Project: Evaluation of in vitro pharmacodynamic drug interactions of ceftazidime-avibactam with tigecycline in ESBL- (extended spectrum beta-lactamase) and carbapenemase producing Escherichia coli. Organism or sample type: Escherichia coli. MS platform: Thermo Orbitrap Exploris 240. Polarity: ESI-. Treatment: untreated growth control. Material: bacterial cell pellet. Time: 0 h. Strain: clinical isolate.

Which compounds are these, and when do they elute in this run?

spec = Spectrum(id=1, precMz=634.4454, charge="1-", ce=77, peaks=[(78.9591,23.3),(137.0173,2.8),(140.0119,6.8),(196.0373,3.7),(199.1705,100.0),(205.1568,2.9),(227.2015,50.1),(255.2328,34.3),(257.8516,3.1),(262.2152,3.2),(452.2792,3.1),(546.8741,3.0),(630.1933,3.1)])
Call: phosphatidylethanolamine; PE 28:0; C33H66NO8P; [M-H]-. Eluted at 1.7 min.
Fragment ions: m/z 78.9591 O3P- | m/z 140.0119 C2H7NO4P- | m/z 199.1705 C12H23O2- | m/z 227.2015 C14H27O2- | m/z 255.2328 C16H31O2-

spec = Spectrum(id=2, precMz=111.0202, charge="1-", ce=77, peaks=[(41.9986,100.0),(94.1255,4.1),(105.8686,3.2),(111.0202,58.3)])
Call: Ion formula C4H3N2O2-; adduct and structure open. Confidence 1.00. Eluted at 2.2 min.
Fragment ions: m/z 41.9986 CNO- (C3H3NO lost) | m/z 111.0202 C4H3N2O2- precursor

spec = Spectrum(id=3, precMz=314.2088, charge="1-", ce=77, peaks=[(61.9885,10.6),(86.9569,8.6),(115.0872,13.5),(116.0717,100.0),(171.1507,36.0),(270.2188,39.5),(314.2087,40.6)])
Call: Ion formula C15H28N3O4-; adduct and structure open. Likely class: Polypeptides. Confidence 1.00. Eluted at 2.9 min.
Fragment ions: m/z 115.0872 C5H11N2O- (C10H17NO3 lost) | m/z 116.0717 C5H10NO2- (C10H18N2O2 lost) | m/z 171.1507 C9H19N2O- (C6H9NO3 lost) | m/z 270.2188 C14H28N3O2- (CO2 lost) | m/z 314.2087 C15H28N3O4- precursor

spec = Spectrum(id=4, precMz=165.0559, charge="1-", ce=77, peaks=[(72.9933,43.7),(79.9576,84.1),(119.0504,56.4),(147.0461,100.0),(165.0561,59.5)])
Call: Ion formula C9H9O3-; adduct and structure open. Likely class: Phenylpropanoic acids. Confidence 1.00. Eluted at 2.2 min.
Fragment ions: m/z 72.9933 C2HO3- (C7H8 lost) | m/z 119.0504 C8H7O- (CH2O2 lost) | m/z 147.0461 C9H7O2- (H2O lost) | m/z 165.0561 C9H9O3- precursor

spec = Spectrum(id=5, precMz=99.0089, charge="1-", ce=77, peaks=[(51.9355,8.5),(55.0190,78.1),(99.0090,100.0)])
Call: Ion C4H3O3-, likely [M-H]- of C4H4O3; structure open. Confidence 0.97. Eluted at 3.3 min.
Chance of each structure for C4H4O3 [M-H]-: Succinic anhydride, O=C1CCC(=O)O1, p=11% | 4-oxooxetane-2-carbaldehyde, O=CC1CC(=O)O1, p=6% | O=C(O)C1=CC1O (in silico), p=3% | none of these, p=80%
Fragment ions: m/z 55.0190 C3H3O- (CO2 lost) | m/z 99.0090 C4H3O3- precursor

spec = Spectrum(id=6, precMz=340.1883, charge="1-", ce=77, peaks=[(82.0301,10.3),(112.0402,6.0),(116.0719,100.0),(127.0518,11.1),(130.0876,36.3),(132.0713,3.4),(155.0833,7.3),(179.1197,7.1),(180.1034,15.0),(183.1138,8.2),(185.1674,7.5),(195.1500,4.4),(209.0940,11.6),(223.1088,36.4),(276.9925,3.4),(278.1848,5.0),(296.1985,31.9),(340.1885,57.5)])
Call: Ion formula C16H26N3O5-; adduct and structure open. Confidence 0.99. Eluted at 2.3 min.
Fragment ions: m/z 82.0301 C4H4NO- | m/z 112.0402 C5H6NO2- | m/z 116.0719 C5H10NO2- | m/z 127.0518 C5H7N2O2- | m/z 130.0876 C6H12NO2- | m/z 155.0833 C7H11N2O2- (C9H15NO3 lost) | m/z 179.1197 C10H15N2O- (C6H11NO4 lost) | m/z 180.1034 C10H14NO2- (C6H12N2O3 lost) | m/z 183.1138 C9H15N2O2- (C7H11NO3 lost) | m/z 195.1500 C11H19N2O- (C5H7NO4 lost) | m/z 209.0940 C10H13N2O3- (C6H13NO2 lost) | m/z 223.1088 C11H15N2O3- (C5H11NO2 lost) | m/z 296.1985 C15H26N3O3- (CO2 lost) | m/z 340.1885 C16H26N3O5- precursor

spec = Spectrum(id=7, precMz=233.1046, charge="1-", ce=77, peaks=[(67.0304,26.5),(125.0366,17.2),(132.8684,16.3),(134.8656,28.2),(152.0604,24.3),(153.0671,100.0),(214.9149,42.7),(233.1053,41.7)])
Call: Ion formula C11H13N4O2-; adduct and structure open. Likely class: Carboxylic acids and derivatives. Confidence 1.00. Eluted at 1.8 min.
Fragment ions: m/z 67.0304 C3H3N2- (C8H10N2O2 lost) | m/z 125.0366 C5H5N2O2- (C6H8N2 lost) | m/z 153.0671 C7H9N2O2- (C4H4N2 lost) | m/z 233.1053 C11H13N4O2- precursor

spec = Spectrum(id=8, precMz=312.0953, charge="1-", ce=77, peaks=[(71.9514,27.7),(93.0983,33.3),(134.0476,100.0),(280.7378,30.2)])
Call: Ion formula C11H14N5O6-; adduct and structure open. Confidence 0.92. Eluted at 2.4 min.
Fragment ions: m/z 134.0476 C5H4N5- (C6H10O6 lost)

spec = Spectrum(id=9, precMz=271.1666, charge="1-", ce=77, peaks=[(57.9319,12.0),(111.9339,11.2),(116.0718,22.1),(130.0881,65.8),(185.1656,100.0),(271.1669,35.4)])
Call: Ion C13H23N2O4-, likely [M-H]- of C13H24N2O4; structure open. Likely class: Carboxylic acids and derivatives. Confidence 0.99. Eluted at 1.8 min.
Chance of each structure for C13H24N2O4 [M-H]-: CC(=O)NC(C(=O)NC(CC(C)C)C(=O)O)C(C)C, p=15% | none of these, p=85%
Fragment ions: m/z 116.0718 C5H10NO2- (C8H13NO2 lost) | m/z 130.0881 C6H12NO2- (C7H11NO2 lost) | m/z 185.1656 C10H21N2O- (C3H2O3 lost) | m/z 271.1669 C13H23N2O4- precursor

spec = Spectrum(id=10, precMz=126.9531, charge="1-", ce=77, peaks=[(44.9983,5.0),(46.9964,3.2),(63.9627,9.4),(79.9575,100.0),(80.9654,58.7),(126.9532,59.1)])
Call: Ion CH3O3S2-, likely [M-H]- of CH4O3S2; structure open. Confidence 0.99. Eluted at 2.2 min.
Chance of each structure for CH4O3S2 [M-H]-: sulfanylmethanesulfonic acid, O=S(=O)(O)CS, p=38% | sulfosulfanylmethane, CSS(=O)(=O)O, p=37% | none of these, p=25%
Fragment ions: m/z 44.9983 CHO2- (H2OS2 lost) | m/z 80.9654 HO3S- (CH2S lost) | m/z 126.9532 CH3O3S2- precursor

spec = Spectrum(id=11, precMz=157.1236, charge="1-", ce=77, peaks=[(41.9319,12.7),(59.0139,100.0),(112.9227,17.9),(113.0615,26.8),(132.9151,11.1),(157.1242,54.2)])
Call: Ion C9H17O2-, likely [M-H]- of C9H18O2; structure open. Confidence 0.97. Eluted at 2.9 min.
Fragment ions: m/z 59.0139 C2H3O2- (C7H14 lost) | m/z 113.0615 C6H9O2- (C3H8 lost) | m/z 157.1242 C9H17O2- precursor

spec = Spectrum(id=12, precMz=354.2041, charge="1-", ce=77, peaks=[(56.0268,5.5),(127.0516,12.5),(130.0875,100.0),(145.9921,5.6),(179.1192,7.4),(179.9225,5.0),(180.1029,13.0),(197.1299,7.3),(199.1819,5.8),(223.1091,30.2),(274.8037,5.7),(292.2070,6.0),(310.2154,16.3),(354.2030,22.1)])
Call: Ion formula C17H28N3O5-; adduct and structure open. Confidence 1.00. Eluted at 2.1 min.
Fragment ions: m/z 127.0516 C5H7N2O2- | m/z 130.0875 C6H12NO2- | m/z 179.1192 C10H15N2O- (C7H13NO4 lost) | m/z 180.1029 C10H14NO2- (C7H14N2O3 lost) | m/z 197.1299 C10H17N2O2- (C7H11NO3 lost) | m/z 199.1819 C11H23N2O- (C6H5NO4 lost) | m/z 223.1091 C11H15N2O3- (C6H13NO2 lost) | m/z 354.2030 C17H28N3O5- precursor

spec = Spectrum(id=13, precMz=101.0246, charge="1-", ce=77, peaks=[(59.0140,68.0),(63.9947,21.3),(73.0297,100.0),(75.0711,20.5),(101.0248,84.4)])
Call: Ion C4H5O3-, likely [M-H]- of C4H6O3; structure open. Confidence 0.94. Eluted at 1.8 min.
Fragment ions: m/z 59.0140 C2H3O2- (C2H2O lost) | m/z 63.9947 C4O-• | m/z 73.0297 C3H5O2- (CO lost) | m/z 101.0248 C4H5O3- precursor

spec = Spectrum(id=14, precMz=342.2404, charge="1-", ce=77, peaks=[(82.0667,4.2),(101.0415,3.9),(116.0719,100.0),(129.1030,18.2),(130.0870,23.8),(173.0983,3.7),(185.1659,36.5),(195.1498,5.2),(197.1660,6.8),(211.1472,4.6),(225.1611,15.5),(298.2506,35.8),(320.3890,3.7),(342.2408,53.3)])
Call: Ion C17H32N3O4-, likely [M-H]- of C17H33N3O4; structure open. Confidence 0.99. Eluted at 1.9 min.
Fragment ions: m/z 82.0667 C5H8N- | m/z 116.0719 C5H10NO2- | m/z 129.1030 C6H13N2O- | m/z 130.0870 C6H12NO2- | m/z 185.1659 C10H21N2O- (C7H11NO3 lost) | m/z 195.1498 C11H19N2O- (C6H13NO3 lost) | m/z 197.1660 C11H21N2O- (C6H11NO3 lost) | m/z 225.1611 C12H21N2O2- (C5H11NO2 lost) | m/z 298.2506 C16H32N3O2- (CO2 lost) | m/z 342.2408 C17H32N3O4- precursor

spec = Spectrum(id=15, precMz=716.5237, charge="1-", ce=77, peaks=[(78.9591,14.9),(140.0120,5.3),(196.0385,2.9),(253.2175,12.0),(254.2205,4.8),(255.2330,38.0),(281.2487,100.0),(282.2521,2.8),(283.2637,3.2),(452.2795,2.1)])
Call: Head-group and chain ions give phosphatidylethanolamine: PE 16:0_18:1, C39H76NO8P, [M-H]-. Eluted at 1.9 min.
Fragment ions: m/z 78.9591 O3P- | m/z 140.0120 C2H7NO4P- | m/z 253.2175 C16H29O2- | m/z 255.2330 C16H31O2- | m/z 281.2487 C18H33O2-

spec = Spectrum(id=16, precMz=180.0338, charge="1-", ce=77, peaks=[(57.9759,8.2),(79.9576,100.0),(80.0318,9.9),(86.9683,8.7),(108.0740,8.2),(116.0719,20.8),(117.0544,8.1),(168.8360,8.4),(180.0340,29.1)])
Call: Ion C5H10NO4S-, likely [M-H]- of C5H11NO4S; structure open. Confidence 0.96. Eluted at 1.8 min.
Chance of each structure for C5H11NO4S [M-H]-: diethylamino(oxo)methanesulfonic acid, CCN(CC)C(=O)S(=O)(=O)O, p=16% | CC(C)C(N)C(=O)S(=O)(=O)O (in silico), p=8% | Acamprosate, CC(=O)NCCCS(=O)(=O)O, p=7% | none of these, p=69%
Fragment ions: m/z 57.9759 CNS- (C4H10O4 lost) | m/z 116.0719 C5H10NO2- (O2S lost) | m/z 180.0340 C5H10NO4S- precursor

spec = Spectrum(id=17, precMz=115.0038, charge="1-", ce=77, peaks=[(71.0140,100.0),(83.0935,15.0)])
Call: Ion C4H3O4-, likely [M-H]- of C4H4O4; structure open. Confidence 0.97. Eluted at 2.9 min.
Chance of each structure for C4H4O4 [M-H]-: Fumaric acid, O=C(O)C=CC(=O)O, p=22% | 3-hydroxy-4-oxobut-2-enoic acid, O=CC(O)=CC(=O)O, p=6% | 2-methyl-3-oxooxirane-2-carboxylic acid, CC1(C(=O)O)OC1=O, p=3% | none of these, p=69%
Fragment ions: m/z 71.0140 C3H3O2- (CO2 lost)

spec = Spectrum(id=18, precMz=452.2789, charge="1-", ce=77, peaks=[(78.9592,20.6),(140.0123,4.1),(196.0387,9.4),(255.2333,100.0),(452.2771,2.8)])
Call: [M-H]- of LPE 16:0, C21H44NO7P (rule-based lipid annotation). Eluted at 1.7 min.
Fragment ions: m/z 78.9592 O3P- | m/z 140.0123 C2H7NO4P- | m/z 196.0387 C5H11NO5P- | m/z 255.2333 C16H31O2- (C5H12NO5P lost) | m/z 452.2771 C21H43NO7P- precursor

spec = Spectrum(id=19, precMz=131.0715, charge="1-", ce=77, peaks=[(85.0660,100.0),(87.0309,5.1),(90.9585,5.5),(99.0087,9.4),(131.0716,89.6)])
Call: Ion formula C6H11O3-; adduct and structure open. Confidence 1.00. Eluted at 2.4 min.
Fragment ions: m/z 85.0660 C5H9O- (CH2O2 lost) | m/z 131.0716 C6H11O3- precursor

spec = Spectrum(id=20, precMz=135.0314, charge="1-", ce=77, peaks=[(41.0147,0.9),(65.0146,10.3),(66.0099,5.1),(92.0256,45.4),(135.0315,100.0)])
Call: Ion formula C5H3N4O-; adduct and structure open. Likely class: Imidazopyrimidines. Confidence 1.00. Eluted at 2.8 min.
Fragment ions: m/z 65.0146 C3HN2- (C2H2N2O lost) | m/z 92.0256 C4H2N3- (HNCO lost) | m/z 135.0315 C5H3N4O- precursor
